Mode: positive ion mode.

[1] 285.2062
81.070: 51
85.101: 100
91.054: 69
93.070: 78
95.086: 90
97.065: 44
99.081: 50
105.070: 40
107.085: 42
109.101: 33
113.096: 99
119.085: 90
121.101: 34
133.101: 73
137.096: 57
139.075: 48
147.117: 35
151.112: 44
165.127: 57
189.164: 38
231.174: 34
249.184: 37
The ion is C16H29O4+. Confidence 1.00. Observed at 3.9 min.
Fragment ions: 81.070 = C6H9+; 85.101 = C6H13+; 91.054 = C7H7+; 93.070 = C7H9+; 95.086 = C7H11+; 97.065 = C6H9O+; 99.081 = C6H11O+; 105.070 = C8H9+; 107.085 = C8H11+; 109.101 = C8H13+; 113.096 = C7H13O+; 119.085 = C9H11+; 121.101 = C9H13+; 133.101 = C10H13+; 137.096 = C9H13O+; 139.075 = C8H11O2+; 147.117 = C11H15+; 151.112 = C10H15O+; 165.127 = C11H17O+; 189.164 = C14H21+ loss of C2H8O4; 231.174 = C16H23O+ loss of 3 H2O; 249.184 = C16H25O2+ loss of 2 H2O

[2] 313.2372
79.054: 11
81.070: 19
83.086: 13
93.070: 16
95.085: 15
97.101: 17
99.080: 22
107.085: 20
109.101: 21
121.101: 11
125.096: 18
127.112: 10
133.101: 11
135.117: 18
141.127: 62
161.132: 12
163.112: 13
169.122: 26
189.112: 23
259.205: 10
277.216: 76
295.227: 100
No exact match. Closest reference: FA 18:2;O ([M+H]+ 297.2424), shifted by +15.9949 (+O). Likely C18H32O4, observed as [M+H]+. Treat the relationship as a lead only. Observed at 3.9 min.
Fragment ions: 79.054 = C6H7+; 81.070 = C6H9+; 83.086 = C6H11+; 93.070 = C7H9+; 95.085 = C7H11+; 97.101 = C7H13+; 99.080 = C6H11O+; 107.085 = C8H11+; 109.101 = C8H13+; 121.101 = C9H13+; 125.096 = C8H13O+; 127.112 = C8H15O+; 133.101 = C10H13+; 135.117 = C10H15+; 161.132 = C12H17+; 163.112 = C11H15O+; 169.122 = C10H17O2+; 259.205 = C18H27O+ loss of 3 H2O; 277.216 = C18H29O2+ loss of 2 H2O; 295.227 = C18H31O3+ loss of H2O

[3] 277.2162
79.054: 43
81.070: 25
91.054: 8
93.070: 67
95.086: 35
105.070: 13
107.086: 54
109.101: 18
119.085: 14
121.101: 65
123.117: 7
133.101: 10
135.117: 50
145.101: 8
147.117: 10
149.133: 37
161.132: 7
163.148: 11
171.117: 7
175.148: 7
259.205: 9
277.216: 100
The ion is C18H29O2+. Confidence 1.00. Observed at 4.0 min.
Fragment ions: 79.054 = C6H7+; 81.070 = C6H9+; 91.054 = C7H7+; 93.070 = C7H9+; 95.086 = C7H11+; 105.070 = C8H9+; 107.086 = C8H11+; 109.101 = C8H13+; 119.085 = C9H11+; 121.101 = C9H13+; 123.117 = C9H15+; 133.101 = C10H13+; 135.117 = C10H15+; 145.101 = C11H13+; 147.117 = C11H15+; 149.133 = C11H17+; 161.132 = C12H17+; 163.148 = C12H19+; 175.148 = C13H19+; 259.205 = C18H27O+ loss of H2O; 277.216 = precursor

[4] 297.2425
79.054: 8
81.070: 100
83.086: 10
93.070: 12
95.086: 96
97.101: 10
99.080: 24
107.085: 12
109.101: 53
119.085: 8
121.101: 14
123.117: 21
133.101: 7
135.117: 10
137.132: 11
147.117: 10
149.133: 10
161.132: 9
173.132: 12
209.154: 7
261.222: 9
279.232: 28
The ion is C18H33O3+. Confidence 1.00. Observed at 4.0 min.
Fragment ions: 79.054 = C6H7+; 81.070 = C6H9+; 83.086 = C6H11+; 93.070 = C7H9+; 95.086 = C7H11+; 97.101 = C7H13+; 99.080 = C6H11O+; 107.085 = C8H11+; 109.101 = C8H13+; 119.085 = C9H11+; 121.101 = C9H13+; 123.117 = C9H15+; 133.101 = C10H13+; 135.117 = C10H15+; 137.132 = C10H17+; 147.117 = C11H15+; 149.133 = C11H17+; 161.132 = C12H17+; 209.154 = C13H21O2+ loss of C5H12O; 261.222 = C18H29O+ loss of 2 H2O; 279.232 = C18H31O2+ loss of H2O

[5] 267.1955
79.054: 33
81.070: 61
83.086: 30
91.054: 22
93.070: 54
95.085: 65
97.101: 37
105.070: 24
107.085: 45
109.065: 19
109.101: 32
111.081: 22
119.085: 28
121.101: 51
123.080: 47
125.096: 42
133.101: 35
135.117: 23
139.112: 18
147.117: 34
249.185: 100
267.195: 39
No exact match. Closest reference: FA 18:2;O3 ([M+H-2H2O]+ 293.2111), shifted by -26.0157 (-C2H2). That gives C16H27O3+. The link is tentative. Observed at 4.0 min.
Fragment ions: 79.054 = C6H7+; 81.070 = C6H9+; 83.086 = C6H11+; 91.054 = C7H7+; 93.070 = C7H9+; 95.085 = C7H11+; 97.101 = C7H13+; 105.070 = C8H9+; 107.085 = C8H11+; 109.065 = C7H9O+; 109.101 = C8H13+; 111.081 = C7H11O+; 119.085 = C9H11+; 121.101 = C9H13+; 123.080 = C8H11O+; 125.096 = C8H13O+; 133.101 = C10H13+; 135.117 = C10H15+; 147.117 = C11H15+; 249.185 = C16H25O2+ loss of H2O; 267.195 = precursor

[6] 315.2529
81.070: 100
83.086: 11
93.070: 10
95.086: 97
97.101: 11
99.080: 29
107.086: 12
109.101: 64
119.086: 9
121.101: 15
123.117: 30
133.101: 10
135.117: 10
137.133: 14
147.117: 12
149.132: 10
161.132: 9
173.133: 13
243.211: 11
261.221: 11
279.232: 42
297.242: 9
Likely formula C18H34O4 ([M+H]+, ion C18H35O4+). Confidence 0.81. Observed at 4.1 min.
Fragment ions: 81.070 = C6H9+; 83.086 = C6H11+; 93.070 = C7H9+; 95.086 = C7H11+; 97.101 = C7H13+; 99.080 = C6H11O+; 107.086 = C8H11+; 109.101 = C8H13+; 119.086 = C9H11+; 121.101 = C9H13+; 123.117 = C9H15+; 133.101 = C10H13+; 135.117 = C10H15+; 137.133 = C10H17+; 147.117 = C11H15+; 149.132 = C11H17+; 161.132 = C12H17+; 173.133 = C13H17+; 243.211 = C18H27+ loss of H8O4; 261.221 = C18H29O+ loss of 3 H2O; 279.232 = C18H31O2+ loss of 2 H2O; 297.242 = C18H33O3+ loss of H2O
Chance of each structure for C18H34O4 [M+H]+: 0.10 18-hydroxy-(9,10)-epoxy-octadecanoate, O=C(O)CCCCCCCC1OC1CCCCCCCCO; 0.90 something else

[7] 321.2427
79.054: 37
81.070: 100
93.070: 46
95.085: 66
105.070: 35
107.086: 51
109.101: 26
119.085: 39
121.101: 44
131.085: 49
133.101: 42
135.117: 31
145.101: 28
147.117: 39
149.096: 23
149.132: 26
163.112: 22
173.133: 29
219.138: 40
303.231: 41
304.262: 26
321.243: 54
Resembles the [M+H-H2O]+ spectrum of FA 20:3 (m/z 289.2526); the precursor differs by +O2. Ion formula C20H33O3+. The link is tentative. Observed at 4.2 min.
Fragment ions: 79.054 = C6H7+; 81.070 = C6H9+; 93.070 = C7H9+; 95.085 = C7H11+; 105.070 = C8H9+; 107.086 = C8H11+; 109.101 = C8H13+; 119.085 = C9H11+; 121.101 = C9H13+; 131.085 = C10H11+; 133.101 = C10H13+; 135.117 = C10H15+; 145.101 = C11H13+; 147.117 = C11H15+; 149.096 = C10H13O+; 149.132 = C11H17+; 173.133 = C13H17+; 219.138 = C14H19O2+; 303.231 = C20H31O2+ loss of H2O; 321.243 = precursor

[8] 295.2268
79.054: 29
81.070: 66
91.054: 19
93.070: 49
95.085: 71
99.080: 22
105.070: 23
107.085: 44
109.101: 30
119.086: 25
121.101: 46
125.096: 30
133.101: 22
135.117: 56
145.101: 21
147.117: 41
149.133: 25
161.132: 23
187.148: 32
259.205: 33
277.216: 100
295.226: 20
The ion is C18H31O3+. Confidence 1.00. Observed at 4.3 min.
Fragment ions: 79.054 = C6H7+; 81.070 = C6H9+; 91.054 = C7H7+; 93.070 = C7H9+; 95.085 = C7H11+; 99.080 = C6H11O+; 105.070 = C8H9+; 107.085 = C8H11+; 109.101 = C8H13+; 119.086 = C9H11+; 121.101 = C9H13+; 125.096 = C8H13O+; 133.101 = C10H13+; 135.117 = C10H15+; 145.101 = C11H13+; 147.117 = C11H15+; 149.133 = C11H17+; 161.132 = C12H17+; 259.205 = C18H27O+ loss of 2 H2O; 277.216 = C18H29O2+ loss of H2O; 295.226 = precursor

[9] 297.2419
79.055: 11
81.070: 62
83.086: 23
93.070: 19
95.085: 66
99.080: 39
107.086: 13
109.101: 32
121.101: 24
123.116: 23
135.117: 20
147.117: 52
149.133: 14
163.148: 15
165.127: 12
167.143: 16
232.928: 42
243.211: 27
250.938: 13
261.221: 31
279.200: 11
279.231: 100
The ion is C18H33O3+. Confidence 1.00. Observed at 4.4 min.
Fragment ions: 79.055 = C6H7+; 81.070 = C6H9+; 83.086 = C6H11+; 93.070 = C7H9+; 95.085 = C7H11+; 99.080 = C6H11O+; 107.086 = C8H11+; 109.101 = C8H13+; 121.101 = C9H13+; 123.116 = C9H15+; 135.117 = C10H15+; 147.117 = C11H15+; 149.133 = C11H17+; 163.148 = C12H19+; 165.127 = C11H17O+; 167.143 = C11H19O+; 243.211 = C18H27+ loss of 3 H2O; 261.221 = C18H29O+ loss of 2 H2O; 279.231 = C18H31O2+ loss of H2O

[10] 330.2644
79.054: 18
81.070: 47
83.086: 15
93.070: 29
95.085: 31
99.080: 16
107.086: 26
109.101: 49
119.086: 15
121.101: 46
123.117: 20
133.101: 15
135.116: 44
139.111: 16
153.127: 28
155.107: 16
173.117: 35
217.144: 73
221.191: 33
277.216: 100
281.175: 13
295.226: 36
Likely formula C18H32O4 ([M+NH4]+, ion C18H36NO4+). Confidence 0.94. Observed at 4.5 min.
Fragment ions: 79.054 = C6H7+; 81.070 = C6H9+; 83.086 = C6H11+; 93.070 = C7H9+; 95.085 = C7H11+; 99.080 = C6H11O+; 107.086 = C8H11+; 109.101 = C8H13+; 119.086 = C9H11+; 121.101 = C9H13+; 123.117 = C9H15+; 133.101 = C10H13+; 135.116 = C10H15+; 139.111 = C9H15O+; 153.127 = C10H17O+; 155.107 = C9H15O2+; 173.117 = C9H17O3+; 217.144 = C11H21O4+; 221.191 = C15H25O+; 277.216 = C18H29O2+ loss of 2 H2O + NH3; 295.226 = C18H31O3+ loss of H2O + NH3

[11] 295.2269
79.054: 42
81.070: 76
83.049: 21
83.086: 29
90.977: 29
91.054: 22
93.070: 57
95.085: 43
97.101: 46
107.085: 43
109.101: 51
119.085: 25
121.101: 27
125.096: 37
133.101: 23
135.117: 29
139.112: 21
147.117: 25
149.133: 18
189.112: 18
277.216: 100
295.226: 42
The ion is C18H31O3+. Confidence 1.00. Observed at 4.5 min.
Fragment ions: 79.054 = C6H7+; 81.070 = C6H9+; 83.049 = C5H7O+; 83.086 = C6H11+; 91.054 = C7H7+; 93.070 = C7H9+; 95.085 = C7H11+; 97.101 = C7H13+; 107.085 = C8H11+; 109.101 = C8H13+; 119.085 = C9H11+; 121.101 = C9H13+; 125.096 = C8H13O+; 133.101 = C10H13+; 135.117 = C10H15+; 139.112 = C9H15O+; 147.117 = C11H15+; 149.133 = C11H17+; 277.216 = C18H29O2+ loss of H2O; 295.226 = precursor

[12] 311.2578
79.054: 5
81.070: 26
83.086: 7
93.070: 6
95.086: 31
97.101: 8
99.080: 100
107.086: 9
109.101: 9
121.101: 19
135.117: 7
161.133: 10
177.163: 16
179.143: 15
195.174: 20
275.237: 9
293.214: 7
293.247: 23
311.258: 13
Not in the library, but it fragments like FA 18:2;O offset by +14.0157 = +CH2. That gives C19H34O3 ([M+H]+). The scaffold is a hypothesis. Observed at 4.7 min.
Fragment ions: 95.086 = C7H11+; 97.101 = C7H13+; 99.080 = C6H11O+; 107.086 = C8H11+; 109.101 = C8H13+; 121.101 = C9H13+; 135.117 = C10H15+; 161.133 = C12H17+; 177.163 = C13H21+; 179.143 = C12H19O+; 195.174 = C13H23O+; 275.237 = C19H31O+ loss of 2 H2O; 293.247 = C19H33O2+ loss of H2O; 311.258 = precursor

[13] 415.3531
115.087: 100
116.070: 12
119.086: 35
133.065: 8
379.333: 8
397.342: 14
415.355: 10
Likely formula C23H46N2O4 ([M+H]+, ion C23H47N2O4+). Confidence 0.97. Observed at 4.8 min.
Fragment ions: 115.087 = C5H11N2O+; 116.070 = C5H10NO2+; 119.086 = C9H11+; 133.065 = C9H9O+; 379.333 = C23H43N2O2+ loss of 2 H2O; 397.342 = C23H45N2O3+ loss of H2O; 415.355 = precursor
Chance of each structure for C23H46N2O4 [M+H]+: 0.19 3-hydroxyoctadecanoyl ornithine, CCCCCCCCCCCCCCCC(O)CC(=O)NC(CCCN)C(=O)O; 0.81 something else

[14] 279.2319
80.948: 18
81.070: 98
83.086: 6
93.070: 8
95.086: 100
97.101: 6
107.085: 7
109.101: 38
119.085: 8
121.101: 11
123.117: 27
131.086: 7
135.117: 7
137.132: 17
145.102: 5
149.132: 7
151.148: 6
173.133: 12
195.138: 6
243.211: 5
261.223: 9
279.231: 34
[M+H]+ of FA 18:3, C18H30O2; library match, given at the level the spectrum supports. Observed at 4.8 min.
Fragment ions: 81.070 = C6H9+; 83.086 = C6H11+; 93.070 = C7H9+; 95.086 = C7H11+; 97.101 = C7H13+; 107.085 = C8H11+; 109.101 = C8H13+; 119.085 = C9H11+; 121.101 = C9H13+; 123.117 = C9H15+; 131.086 = C10H11+; 135.117 = C10H15+; 137.132 = C10H17+; 145.102 = C11H13+; 149.132 = C11H17+; 151.148 = C11H19+; 195.138 = C12H19O2+ loss of C6H12; 243.211 = C18H27+ loss of 2 H2O; 279.231 = precursor

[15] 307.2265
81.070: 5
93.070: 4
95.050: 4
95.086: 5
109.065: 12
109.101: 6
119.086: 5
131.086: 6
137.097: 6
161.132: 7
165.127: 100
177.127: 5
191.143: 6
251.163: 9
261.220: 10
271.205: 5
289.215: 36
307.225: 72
The ion is C19H31O3+. Confidence 1.00. Observed at 4.8 min.
Fragment ions: 81.070 = C6H9+; 93.070 = C7H9+; 95.050 = C6H7O+; 95.086 = C7H11+; 109.065 = C7H9O+; 109.101 = C8H13+; 119.086 = C9H11+; 131.086 = C10H11+; 137.097 = C9H13O+; 161.132 = C12H17+; 165.127 = C11H17O+; 177.127 = C12H17O+; 191.143 = C13H19O+; 251.163 = C15H23O3+ loss of C4H8; 261.220 = C18H29O+ loss of CH2O2; 271.205 = C19H27O+ loss of 2 H2O; 289.215 = C19H29O2+ loss of H2O; 307.225 = precursor

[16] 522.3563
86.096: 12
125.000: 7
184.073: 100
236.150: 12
The ion is C26H53NO7P+. Confidence 1.00. Observed at 4.9 min.
Fragment ions: 86.096 = C5H12N+; 125.000 = C2H6O4P+; 184.073 = C5H15NO4P+

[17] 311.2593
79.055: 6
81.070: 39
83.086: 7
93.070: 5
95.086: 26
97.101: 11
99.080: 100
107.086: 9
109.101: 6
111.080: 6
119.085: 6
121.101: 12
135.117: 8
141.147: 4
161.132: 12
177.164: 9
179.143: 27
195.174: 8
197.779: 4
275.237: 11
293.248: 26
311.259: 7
The ion is C19H35O3+. Confidence 0.99. Observed at 4.9 min.
Fragment ions: 79.055 = C6H7+; 81.070 = C6H9+; 83.086 = C6H11+; 93.070 = C7H9+; 95.086 = C7H11+; 97.101 = C7H13+; 99.080 = C6H11O+; 107.086 = C8H11+; 109.101 = C8H13+; 111.080 = C7H11O+; 119.085 = C9H11+; 121.101 = C9H13+; 135.117 = C10H15+; 161.132 = C12H17+; 177.164 = C13H21+; 179.143 = C12H19O+; 195.174 = C13H23O+; 275.237 = C19H31O+ loss of 2 H2O; 293.248 = C19H33O2+ loss of H2O; 311.259 = precursor

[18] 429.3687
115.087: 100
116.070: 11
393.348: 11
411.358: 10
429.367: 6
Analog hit: Ornithine-C19:0 | CCCCCCCCCCCCCCCCCCC(=O)NC(CCCN)C(=O)O | [M+H]+ | delta +15.9949 | +O. Ion C24H49N2O4+, neutral C24H48N2O4. Suggests an extra oxygen (hydroxylated or oxidized form). The formula is firmer than the structure. Observed at 5.0 min.
Fragment ions: 115.087 = C5H11N2O+; 116.070 = C5H10NO2+; 393.348 = C24H45N2O2+ loss of 2 H2O; 411.358 = C24H47N2O3+ loss of H2O; 429.367 = precursor

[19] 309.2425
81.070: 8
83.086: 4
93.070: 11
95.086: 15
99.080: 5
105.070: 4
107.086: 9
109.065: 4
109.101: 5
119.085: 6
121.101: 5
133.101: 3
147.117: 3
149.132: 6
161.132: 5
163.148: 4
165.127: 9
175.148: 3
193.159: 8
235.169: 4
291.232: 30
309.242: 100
Likely formula C19H32O3 ([M+H]+, ion C19H33O3+). Confidence 0.76. Observed at 5.0 min.
Fragment ions: 81.070 = C6H9+; 83.086 = C6H11+; 93.070 = C7H9+; 95.086 = C7H11+; 99.080 = C6H11O+; 105.070 = C8H9+; 107.086 = C8H11+; 109.065 = C7H9O+; 109.101 = C8H13+; 119.085 = C9H11+; 121.101 = C9H13+; 133.101 = C10H13+; 147.117 = C11H15+; 149.132 = C11H17+; 161.132 = C12H17+; 163.148 = C12H19+; 165.127 = C11H17O+; 175.148 = C13H19+; 193.159 = C13H21O+; 235.169 = C15H23O2+ loss of C4H10O; 291.232 = C19H31O2+ loss of H2O; 309.242 = precursor
Chance of each structure for C19H32O3 [M+H]+: 0.30 CCCCCc1cc(C)c(CCCCCCCCC(=O)O)o1; 0.03 8-(3,4-dimethyl-5-pentylfuran-2-yl)octanoic acid, CCCCCc1oc(CCCCCCCC(=O)O)c(C)c1C; 0.67 something else

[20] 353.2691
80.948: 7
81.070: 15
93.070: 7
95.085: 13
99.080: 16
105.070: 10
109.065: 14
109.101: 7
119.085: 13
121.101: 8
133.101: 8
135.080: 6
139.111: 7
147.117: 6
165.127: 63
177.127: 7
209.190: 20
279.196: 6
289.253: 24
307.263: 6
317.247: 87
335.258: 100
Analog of FA 18:2;O; mass difference +56.0262, +C3H4O. That gives C21H36O4 ([M+H]+). Treat the relationship as a lead only. Observed at 5.4 min.
Fragment ions: 81.070 = C6H9+; 93.070 = C7H9+; 95.085 = C7H11+; 99.080 = C6H11O+; 105.070 = C8H9+; 109.101 = C8H13+; 119.085 = C9H11+; 121.101 = C9H13+; 133.101 = C10H13+; 135.080 = C9H11O+; 139.111 = C9H15O+; 147.117 = C11H15+; 165.127 = C11H17O+; 177.127 = C12H17O+; 279.196 = C17H27O3+ loss of C4H10O; 289.253 = C20H33O+ loss of CH2O2 + H2O; 307.263 = C20H35O2+ loss of CH2O2; 317.247 = C21H33O2+ loss of 2 H2O; 335.258 = C21H35O3+ loss of H2O

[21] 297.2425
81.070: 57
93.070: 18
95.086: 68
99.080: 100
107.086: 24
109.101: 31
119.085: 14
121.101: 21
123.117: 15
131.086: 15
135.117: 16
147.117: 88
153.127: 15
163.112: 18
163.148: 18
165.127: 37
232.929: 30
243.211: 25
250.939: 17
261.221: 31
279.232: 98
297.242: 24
The ion is C18H33O3+. Confidence 1.00. Observed at 5.4 min.
Fragment ions: 81.070 = C6H9+; 93.070 = C7H9+; 95.086 = C7H11+; 99.080 = C6H11O+; 107.086 = C8H11+; 109.101 = C8H13+; 119.085 = C9H11+; 121.101 = C9H13+; 123.117 = C9H15+; 131.086 = C10H11+; 135.117 = C10H15+; 147.117 = C11H15+; 153.127 = C10H17O+; 163.112 = C11H15O+; 163.148 = C12H19+; 165.127 = C11H17O+; 243.211 = C18H27+ loss of 3 H2O; 261.221 = C18H29O+ loss of 2 H2O; 279.232 = C18H31O2+ loss of H2O; 297.242 = precursor

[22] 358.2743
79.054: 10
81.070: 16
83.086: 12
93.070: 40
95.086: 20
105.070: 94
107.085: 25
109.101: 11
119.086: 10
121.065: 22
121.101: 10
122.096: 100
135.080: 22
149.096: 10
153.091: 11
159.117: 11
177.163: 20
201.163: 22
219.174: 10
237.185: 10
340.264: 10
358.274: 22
Likely formula C23H35NO2 ([M+H]+, ion C23H36NO2+). Confidence 0.86. Observed at 5.9 min.
Fragment ions: 79.054 = C6H7+; 81.070 = C6H9+; 83.086 = C6H11+; 93.070 = C7H9+; 95.086 = C7H11+; 105.070 = C8H9+; 107.085 = C8H11+; 109.101 = C8H13+; 119.086 = C9H11+; 121.065 = C8H9O+; 121.101 = C9H13+; 122.096 = C8H12N+; 135.080 = C9H11O+; 149.096 = C10H13O+; 153.091 = C9H13O2+; 159.117 = C12H15+; 177.163 = C13H21+; 201.163 = C15H21+; 219.174 = C15H23O+; 237.185 = C15H25O2+; 340.264 = C23H34NO+ loss of H2O; 358.274 = precursor

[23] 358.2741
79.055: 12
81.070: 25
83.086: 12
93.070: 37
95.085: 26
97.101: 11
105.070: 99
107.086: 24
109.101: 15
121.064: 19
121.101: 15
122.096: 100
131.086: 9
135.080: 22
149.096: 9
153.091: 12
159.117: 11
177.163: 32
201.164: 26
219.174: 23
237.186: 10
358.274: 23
Likely formula C23H35NO2 ([M+H]+, ion C23H36NO2+). Confidence 0.86. Observed at 6.1 min.
Fragment ions: 79.055 = C6H7+; 81.070 = C6H9+; 83.086 = C6H11+; 93.070 = C7H9+; 95.085 = C7H11+; 97.101 = C7H13+; 105.070 = C8H9+; 107.086 = C8H11+; 109.101 = C8H13+; 121.064 = C8H9O+; 121.101 = C9H13+; 122.096 = C8H12N+; 131.086 = C10H11+; 135.080 = C9H11O+; 149.096 = C10H13O+; 153.091 = C9H13O2+; 159.117 = C12H15+; 177.163 = C13H21+; 201.164 = C15H21+; 219.174 = C15H23O+; 237.186 = C15H25O2+; 358.274 = precursor

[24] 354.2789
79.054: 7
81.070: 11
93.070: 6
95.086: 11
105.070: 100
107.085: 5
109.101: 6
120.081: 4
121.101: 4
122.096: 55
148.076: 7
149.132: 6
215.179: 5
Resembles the [M+H]+ spectrum of FA 18:3 amide of phenethylamine (m/z 382.3104); the precursor differs by -C2H4. That gives C24H35NO ([M+H]+). Suggests C2H4 fewer (chain two carbons shorter). Observed at 6.4 min.
Fragment ions: 79.054 = C6H7+; 81.070 = C6H9+; 93.070 = C7H9+; 95.086 = C7H11+; 105.070 = C8H9+; 107.085 = C8H11+; 109.101 = C8H13+; 120.081 = C8H10N+; 121.101 = C9H13+; 122.096 = C8H12N+; 148.076 = C9H10NO+; 149.132 = C11H17+; 215.179 = C16H23+

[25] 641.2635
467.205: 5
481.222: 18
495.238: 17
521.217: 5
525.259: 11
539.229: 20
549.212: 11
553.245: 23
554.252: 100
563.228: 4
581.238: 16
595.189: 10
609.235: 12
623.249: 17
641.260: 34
Likely formula C35H36N4O8 ([M+H]+, ion C35H37N4O8+). Likely class: Tetrapyrroles and derivatives. Confidence 0.95. Observed at 6.5 min.
Fragment ions: 467.205 = C27H31O7+; 539.229 = C31H31N4O5+; 549.212 = C32H29N4O5+ loss of C3H8O3; 553.245 = C32H33N4O5+ loss of C3H4O3; 563.228 = C33H31N4O5+ loss of C2H6O3; 581.238 = C33H33N4O6+ loss of C2H4O2; 609.235 = C34H33N4O7+ loss of CH4O; 623.249 = C35H35N4O7+ loss of H2O; 641.260 = precursor

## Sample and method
Source given for the study: intertidal stromatolite eubacteria ensemble
Acquired on: Q Exactive
Preparation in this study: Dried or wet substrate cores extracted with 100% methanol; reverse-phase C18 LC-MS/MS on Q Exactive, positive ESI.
This injection: material: stromatolite substrate core; setting: Middle of pool; core depth: bottom; method: C18 reverse phase, positive ESI, Q Exactive; extract: methanol (100%); time: day 2
Dataset: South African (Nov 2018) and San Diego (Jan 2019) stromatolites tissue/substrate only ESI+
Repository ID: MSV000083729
